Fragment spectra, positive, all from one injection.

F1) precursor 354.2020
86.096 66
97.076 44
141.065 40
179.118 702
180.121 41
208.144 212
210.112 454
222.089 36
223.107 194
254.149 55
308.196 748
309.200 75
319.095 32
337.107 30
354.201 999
Formula C17H27N3O5 ([M+H]+), rings plus double bonds: 6. No structure assigned. RT = 4.0 min.
Fragment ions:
86.096 C5H12N+
97.076 C5H9N2+
141.065 C6H9N2O2+
179.118 C10H15N2O+
208.144 C11H18N3O+
210.112 C11H16NO3+
223.107 C11H15N2O3+
254.149 C12H20N3O3+
308.196 C16H26N3O3+
354.201 precursor

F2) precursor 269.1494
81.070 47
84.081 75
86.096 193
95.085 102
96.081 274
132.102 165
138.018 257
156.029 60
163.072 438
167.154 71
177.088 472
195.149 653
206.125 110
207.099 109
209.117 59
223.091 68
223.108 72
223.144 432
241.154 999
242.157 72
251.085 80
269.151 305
Ion C13H21N2O4+, likely [M+H]+ of C13H20N2O4; structure open. RT = 4.0 min.
Possible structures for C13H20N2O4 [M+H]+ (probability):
Gramipiperazine B, CCC(C)C1NC(=O)C2CCCC(C(=O)O)N2C1=O: 0.25
CC(C)CC1NC(=O)C2CCCC(C(=O)O)N2C1=O (in silico): 0.03
none of these: 0.72
Fragment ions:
81.070 C6H9+
84.081 C5H10N+
86.096 C5H12N+
95.085 C7H11+
96.081 C6H10N+
132.102 C6H14NO2+
138.018 C6H4NO3+
156.029 C6H6NO4+
167.154 C10H19N2+
195.149 C11H19N2O+
209.117 C12H17O3+
223.144 C12H19N2O2+
241.154 C12H21N2O3+
269.151 precursor

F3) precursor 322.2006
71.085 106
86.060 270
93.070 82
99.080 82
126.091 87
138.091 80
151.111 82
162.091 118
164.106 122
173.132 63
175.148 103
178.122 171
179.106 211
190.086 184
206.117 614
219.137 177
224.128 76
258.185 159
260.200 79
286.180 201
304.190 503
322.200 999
The ion is C18H28NO4+. RT = 4.1 min.
Fragment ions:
71.085 C5H11+
86.060 C4H8NO+
93.070 C7H9+
99.080 C6H11O+
126.091 C7H12NO+
138.091 C8H12NO+
151.111 C10H15O+
162.091 C10H12NO+
164.106 C10H14NO+
173.132 C13H17+
175.148 C13H19+
178.122 C11H16NO+
179.106 C11H15O2+
190.086 C11H12NO2+
206.117 C12H16NO2+
219.137 C14H19O2+
224.128 C12H18NO3+
258.185 C17H24NO+
260.200 C17H26NO+
286.180 C18H24NO2+
304.190 C18H26NO3+
322.200 precursor

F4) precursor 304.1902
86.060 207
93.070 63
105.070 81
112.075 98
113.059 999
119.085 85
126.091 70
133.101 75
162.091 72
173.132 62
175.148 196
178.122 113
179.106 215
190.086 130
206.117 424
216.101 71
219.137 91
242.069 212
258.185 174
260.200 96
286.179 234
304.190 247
The ion is C18H26NO3+. May be an in-source fragment of F3. RT = 4.1 min.
Fragment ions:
86.060 C4H8NO+
93.070 C7H9+
105.070 C8H9+
112.075 C6H10NO+
113.059 C6H9O2+
119.085 C9H11+
126.091 C7H12NO+
133.101 C10H13+
162.091 C10H12NO+
173.132 C13H17+
175.148 C13H19+
178.122 C11H16NO+
179.106 C11H15O2+
190.086 C11H12NO2+
206.117 C12H16NO2+
216.101 C13H14NO2+
219.137 C14H19O2+
258.185 C17H24NO+
260.200 C17H26NO+
286.179 C18H24NO2+
304.190 precursor

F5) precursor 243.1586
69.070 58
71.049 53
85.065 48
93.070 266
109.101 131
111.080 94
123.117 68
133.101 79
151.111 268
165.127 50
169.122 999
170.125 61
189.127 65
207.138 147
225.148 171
Ion C13H23O4+, likely [M+H]+ of C13H22O4; structure open. RT = 4.1 min.
Fragment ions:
69.070 C5H9+
71.049 C4H7O+
85.065 C5H9O+
93.070 C7H9+
109.101 C8H13+
111.080 C7H11O+
123.117 C9H15+
133.101 C10H13+
151.111 C10H15O+
165.127 C11H17O+
169.122 C10H17O2+
189.127 C13H17O+
207.138 C13H19O2+
225.148 C13H21O3+

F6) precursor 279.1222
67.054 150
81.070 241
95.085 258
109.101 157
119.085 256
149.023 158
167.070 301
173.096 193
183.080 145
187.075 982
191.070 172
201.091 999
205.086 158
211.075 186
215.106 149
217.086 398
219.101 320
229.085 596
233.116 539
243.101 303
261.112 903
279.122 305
Precursor ion composition C15H19O5+; no structure assigned. RT = 4.1 min.
Fragment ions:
67.054 C5H7+
81.070 C6H9+
95.085 C7H11+
109.101 C8H13+
119.085 C9H11+
149.023 C8H5O3+
167.070 C9H11O3+
173.096 C12H13O+
183.080 C13H11O+
187.075 C12H11O2+
191.070 C11H11O3+
201.091 C13H13O2+
205.086 C12H13O3+
211.075 C14H11O2+
215.106 C14H15O2+
217.086 C13H13O3+
219.101 C13H15O3+
229.085 C14H13O3+
233.116 C14H17O3+
243.101 C15H15O3+
261.112 C15H17O4+
279.122 precursor

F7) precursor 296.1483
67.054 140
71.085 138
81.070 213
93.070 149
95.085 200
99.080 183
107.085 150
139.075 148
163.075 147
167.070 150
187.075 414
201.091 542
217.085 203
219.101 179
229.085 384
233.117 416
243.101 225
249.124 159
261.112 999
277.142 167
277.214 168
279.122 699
Ion C15H22NO5+, likely [M+NH4]+ of C15H18O5; structure open. RT = 4.1 min.
Fragment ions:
67.054 C5H7+
71.085 C5H11+
81.070 C6H9+
93.070 C7H9+
95.085 C7H11+
99.080 C6H11O+
107.085 C8H11+
139.075 C8H11O2+
163.075 C10H11O2+
167.070 C9H11O3+
187.075 C12H11O2+
201.091 C13H13O2+
217.085 C13H13O3+
219.101 C13H15O3+
229.085 C14H13O3+
233.117 C14H17O3+
243.101 C15H15O3+
261.112 C15H17O4+
279.122 C15H19O5+

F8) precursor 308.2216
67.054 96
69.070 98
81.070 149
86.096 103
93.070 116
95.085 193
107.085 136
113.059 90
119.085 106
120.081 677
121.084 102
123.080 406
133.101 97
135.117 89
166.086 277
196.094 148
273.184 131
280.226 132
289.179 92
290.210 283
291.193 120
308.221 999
The ion is C18H30NO3+. RT = 4.1 min.
Fragment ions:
67.054 C5H7+
69.070 C5H9+
81.070 C6H9+
93.070 C7H9+
95.085 C7H11+
107.085 C8H11+
113.059 C6H9O2+
119.085 C9H11+
123.080 C8H11O+
133.101 C10H13+
135.117 C10H15+
166.086 C9H12NO2+
273.184 C18H25O2+
280.226 C17H30NO2+
290.210 C18H28NO2+
308.221 precursor

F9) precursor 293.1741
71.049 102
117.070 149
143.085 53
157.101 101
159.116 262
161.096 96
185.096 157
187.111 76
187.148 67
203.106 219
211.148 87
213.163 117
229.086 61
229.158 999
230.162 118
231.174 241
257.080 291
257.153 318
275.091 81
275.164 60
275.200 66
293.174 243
The ion is C17H25O4+. RT = 4.1 min.
Fragment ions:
71.049 C4H7O+
117.070 C9H9+
143.085 C11H11+
157.101 C12H13+
159.116 C12H15+
161.096 C11H13O+
187.111 C13H15O+
187.148 C14H19+
203.106 C13H15O2+
211.148 C16H19+
213.163 C16H21+
229.158 C16H21O+
231.174 C16H23O+
257.153 C17H21O2+
275.164 C17H23O3+
293.174 precursor

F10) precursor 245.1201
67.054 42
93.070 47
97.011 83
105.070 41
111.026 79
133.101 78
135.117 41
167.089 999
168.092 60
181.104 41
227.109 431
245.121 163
The ion is C12H21O3S+. RT = 4.2 min.
Fragment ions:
67.054 C5H7+
93.070 C7H9+
97.011 C5H5S+
105.070 C8H9+
111.026 C6H7S+
133.101 C10H13+
135.117 C10H15+
167.089 C10H15S+
181.104 C11H17S+
227.109 C12H19O2S+
245.121 precursor

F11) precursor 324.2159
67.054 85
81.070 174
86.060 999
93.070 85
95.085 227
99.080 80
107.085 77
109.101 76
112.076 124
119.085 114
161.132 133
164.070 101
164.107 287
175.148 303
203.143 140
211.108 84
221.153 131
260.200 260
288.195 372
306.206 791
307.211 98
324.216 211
The ion is C18H30NO4+. RT = 4.2 min.
Fragment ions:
67.054 C5H7+
81.070 C6H9+
86.060 C4H8NO+
93.070 C7H9+
95.085 C7H11+
99.080 C6H11O+
107.085 C8H11+
109.101 C8H13+
112.076 C6H10NO+
119.085 C9H11+
161.132 C12H17+
164.070 C9H10NO2+
164.107 C10H14NO+
175.148 C13H19+
203.143 C14H19O+
221.153 C14H21O2+
260.200 C17H26NO+
288.195 C18H26NO2+
306.206 C18H28NO3+
324.216 precursor

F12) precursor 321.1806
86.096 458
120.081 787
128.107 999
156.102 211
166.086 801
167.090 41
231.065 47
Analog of Valylphenylalanine (CC(C)C(N)C(=O)NC(Cc1ccccc1)C(=O)O); mass difference +56.0262, +C3H4O. That gives C17H24N2O4 ([M+H]+). The scaffold is a hypothesis. RT = 4.2 min.
Fragment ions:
120.081 C8H10N+
128.107 C7H14NO+
166.086 C9H12NO2+

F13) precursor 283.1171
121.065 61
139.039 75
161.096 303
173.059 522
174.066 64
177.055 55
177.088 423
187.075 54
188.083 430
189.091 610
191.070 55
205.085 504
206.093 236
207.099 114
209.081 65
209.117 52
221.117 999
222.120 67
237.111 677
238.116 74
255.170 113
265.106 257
Ion C14H19O6+, likely [M+H]+ of C14H18O6; structure open. RT = 4.2 min.
Fragment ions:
121.065 C8H9O+
139.039 C7H7O3+
161.096 C11H13O+
173.059 C11H9O2+
177.055 C10H9O3+
187.075 C12H11O2+
188.083 C12H12O2+•
189.091 C12H13O2+
191.070 C11H11O3+
205.085 C12H13O3+
206.093 C12H14O3+•
209.081 C11H13O4+
209.117 C12H17O3+
221.117 C13H17O3+
237.111 C13H17O4+
265.106 C14H17O5+

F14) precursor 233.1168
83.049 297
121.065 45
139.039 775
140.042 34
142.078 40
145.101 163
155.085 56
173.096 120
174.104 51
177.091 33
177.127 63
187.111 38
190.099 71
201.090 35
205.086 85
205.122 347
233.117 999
The ion is C14H17O3+. RT = 4.2 min.
Fragment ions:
83.049 C5H7O+
121.065 C8H9O+
139.039 C7H7O3+
145.101 C11H13+
155.085 C12H11+
173.096 C12H13O+
177.091 C11H13O2+
177.127 C12H17O+
187.111 C13H15O+
201.090 C13H13O2+
205.086 C12H13O3+
205.122 C13H17O2+
233.117 precursor

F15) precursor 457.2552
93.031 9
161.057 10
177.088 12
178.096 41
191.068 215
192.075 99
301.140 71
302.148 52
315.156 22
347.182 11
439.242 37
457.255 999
Ion C25H38NaO6+, likely [M+Na]+ of C25H38O6; structure open. RT = 4.3 min.
Fragment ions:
93.031 C4H6NaO+
161.057 C8H10NaO2+
177.088 C9H14NaO2+
191.068 C9H12NaO3+
301.140 C16H22NaO4+
302.148 C16H23NaO4+•
315.156 C17H24NaO4+
347.182 C18H28NaO5+
457.255 precursor

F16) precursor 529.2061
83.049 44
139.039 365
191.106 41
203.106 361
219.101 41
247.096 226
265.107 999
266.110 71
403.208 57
The ion is C28H33O10+. RT = 4.3 min.
Fragment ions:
83.049 C5H7O+
139.039 C7H7O3+
191.106 C12H15O2+
203.106 C13H15O2+
219.101 C13H15O3+
247.096 C14H15O4+
265.107 C14H17O5+

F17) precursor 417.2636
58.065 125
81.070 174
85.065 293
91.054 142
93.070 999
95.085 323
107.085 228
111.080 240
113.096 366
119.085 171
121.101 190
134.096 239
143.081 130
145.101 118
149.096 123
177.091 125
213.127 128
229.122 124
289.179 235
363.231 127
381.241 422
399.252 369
The ion is C25H37O5+. RT = 4.3 min.
Fragment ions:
81.070 C6H9+
85.065 C5H9O+
91.054 C7H7+
93.070 C7H9+
95.085 C7H11+
107.085 C8H11+
111.080 C7H11O+
113.096 C7H13O+
119.085 C9H11+
121.101 C9H13+
145.101 C11H13+
149.096 C10H13O+
177.091 C11H13O2+
213.127 C15H17O+
229.122 C15H17O2+
289.179 C18H25O3+
363.231 C25H31O2+
381.241 C25H33O3+
399.252 C25H35O4+

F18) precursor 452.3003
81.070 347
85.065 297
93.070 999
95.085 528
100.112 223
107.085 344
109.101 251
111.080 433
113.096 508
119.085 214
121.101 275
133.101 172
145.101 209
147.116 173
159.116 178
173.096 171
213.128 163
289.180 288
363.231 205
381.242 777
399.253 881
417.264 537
The ion is C25H42NO6+. RT = 4.4 min.
Fragment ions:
81.070 C6H9+
85.065 C5H9O+
93.070 C7H9+
95.085 C7H11+
107.085 C8H11+
109.101 C8H13+
111.080 C7H11O+
113.096 C7H13O+
119.085 C9H11+
121.101 C9H13+
133.101 C10H13+
145.101 C11H13+
147.116 C11H15+
159.116 C12H15+
173.096 C12H13O+
213.128 C15H17O+
289.180 C18H25O3+
363.231 C25H31O2+
381.242 C25H33O3+
399.253 C25H35O4+
417.264 C25H37O5+

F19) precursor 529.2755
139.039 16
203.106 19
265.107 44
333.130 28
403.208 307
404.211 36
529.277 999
Ion C28H42NaO8+, likely [M+Na]+ of C28H42O8; structure open. RT = 4.4 min.
Fragment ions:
139.039 C7H7O3+
203.106 C13H15O2+
265.107 C14H17O5+
333.130 C16H22NaO6+
403.208 C21H32NaO6+
529.277 precursor

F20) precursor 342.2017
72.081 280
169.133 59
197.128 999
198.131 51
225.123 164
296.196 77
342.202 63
Ion C16H28N3O5+, likely [M+H]+ of C16H27N3O5; structure open. RT = 4.4 min.
Fragment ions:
72.081 C4H10N+
169.133 C9H17N2O+
197.128 C10H17N2O2+
225.123 C11H17N2O3+
296.196 C15H26N3O3+
342.202 precursor

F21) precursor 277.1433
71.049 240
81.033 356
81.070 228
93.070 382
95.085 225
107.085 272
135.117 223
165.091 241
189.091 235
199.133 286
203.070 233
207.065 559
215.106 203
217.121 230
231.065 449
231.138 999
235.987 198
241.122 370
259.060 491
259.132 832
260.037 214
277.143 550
The ion is C16H21O4+. RT = 4.4 min.
Fragment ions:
71.049 C4H7O+
81.033 C5H5O+
81.070 C6H9+
93.070 C7H9+
95.085 C7H11+
107.085 C8H11+
135.117 C10H15+
165.091 C10H13O2+
189.091 C12H13O2+
203.070 C12H11O3+
207.065 C11H11O4+
215.106 C14H15O2+
217.121 C14H17O2+
231.138 C15H19O2+
241.122 C16H17O2+
259.132 C16H19O3+
277.143 precursor

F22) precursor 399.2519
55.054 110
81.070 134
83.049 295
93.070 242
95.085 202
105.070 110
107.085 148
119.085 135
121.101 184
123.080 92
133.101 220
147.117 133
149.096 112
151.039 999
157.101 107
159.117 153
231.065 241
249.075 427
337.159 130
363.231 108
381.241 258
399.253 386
The ion is C25H35O4+. May be an in-source fragment of F17. RT = 4.4 min.
Fragment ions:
55.054 C4H7+
81.070 C6H9+
83.049 C5H7O+
93.070 C7H9+
95.085 C7H11+
105.070 C8H9+
107.085 C8H11+
119.085 C9H11+
121.101 C9H13+
123.080 C8H11O+
133.101 C10H13+
147.117 C11H15+
149.096 C10H13O+
151.039 C8H7O3+
157.101 C12H13+
159.117 C12H15+
231.065 C13H11O4+
363.231 C25H31O2+
381.241 C25H33O3+
399.253 precursor

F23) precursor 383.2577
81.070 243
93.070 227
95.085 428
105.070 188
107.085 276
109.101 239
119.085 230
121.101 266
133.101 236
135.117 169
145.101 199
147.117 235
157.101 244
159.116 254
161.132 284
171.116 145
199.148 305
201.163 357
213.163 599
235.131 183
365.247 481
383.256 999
Level 3: related to the [M+H-H2O]+ ion of 9-acetyl-17-hydroxy-10,14-dimethyl-20-oxahexacyclo[11.9.0.0<2,10>.0<4,9>.0<14, 19>.0<19,21>]docosane, CC(=O)C12CCCCC1CC1C3CC4OC45CC(O)CCC5(C)C3CCC12C, with +O -H2 (+13.9793 Da). That gives C25H35O3+. Probably CH2 oxidized to a carbonyl; the site is not known. The link is tentative. RT = 4.4 min.
Fragment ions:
81.070 C6H9+
93.070 C7H9+
95.085 C7H11+
105.070 C8H9+
107.085 C8H11+
109.101 C8H13+
119.085 C9H11+
121.101 C9H13+
133.101 C10H13+
135.117 C10H15+
145.101 C11H13+
147.117 C11H15+
157.101 C12H13+
159.116 C12H15+
161.132 C12H17+
171.116 C13H15+
199.148 C15H19+
201.163 C15H21+
213.163 C16H21+
365.247 C25H33O2+
383.256 precursor

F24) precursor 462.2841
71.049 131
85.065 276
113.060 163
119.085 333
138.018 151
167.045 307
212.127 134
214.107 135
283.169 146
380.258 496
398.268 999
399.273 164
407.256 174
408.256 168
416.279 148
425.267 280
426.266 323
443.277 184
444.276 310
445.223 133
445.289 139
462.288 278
The ion is C26H40NO6+. RT = 4.4 min.
Fragment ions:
71.049 C4H7O+
85.065 C5H9O+
113.060 C6H9O2+
119.085 C9H11+
138.018 C6H4NO3+
212.127 C11H18NO3+
214.107 C10H16NO4+
283.169 C19H23O2+
380.258 C25H34NO2+
398.268 C25H36NO3+
416.279 C25H38NO4+
462.288 precursor

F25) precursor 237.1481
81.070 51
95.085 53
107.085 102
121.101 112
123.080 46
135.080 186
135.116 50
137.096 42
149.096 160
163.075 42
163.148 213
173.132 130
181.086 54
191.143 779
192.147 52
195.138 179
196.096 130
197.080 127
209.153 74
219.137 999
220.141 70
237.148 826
The ion is C14H21O3+. RT = 4.5 min.
Fragment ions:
81.070 C6H9+
95.085 C7H11+
107.085 C8H11+
121.101 C9H13+
123.080 C8H11O+
135.080 C9H11O+
135.116 C10H15+
137.096 C9H13O+
149.096 C10H13O+
163.075 C10H11O2+
163.148 C12H19+
173.132 C13H17+
181.086 C10H13O3+
191.143 C13H19O+
195.138 C12H19O2+
209.153 C13H21O2+
219.137 C14H19O2+
237.148 precursor

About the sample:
Sample origin: Alternaria
Mass spectrometer: Q Exactive
Extract: ethyl acetate
Time: 3 weeks
Material: fungal culture extract
Method: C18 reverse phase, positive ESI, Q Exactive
Study: Chemical and Genetic Fungal Diversity
Keywords: LCMS, ALTERNARIA
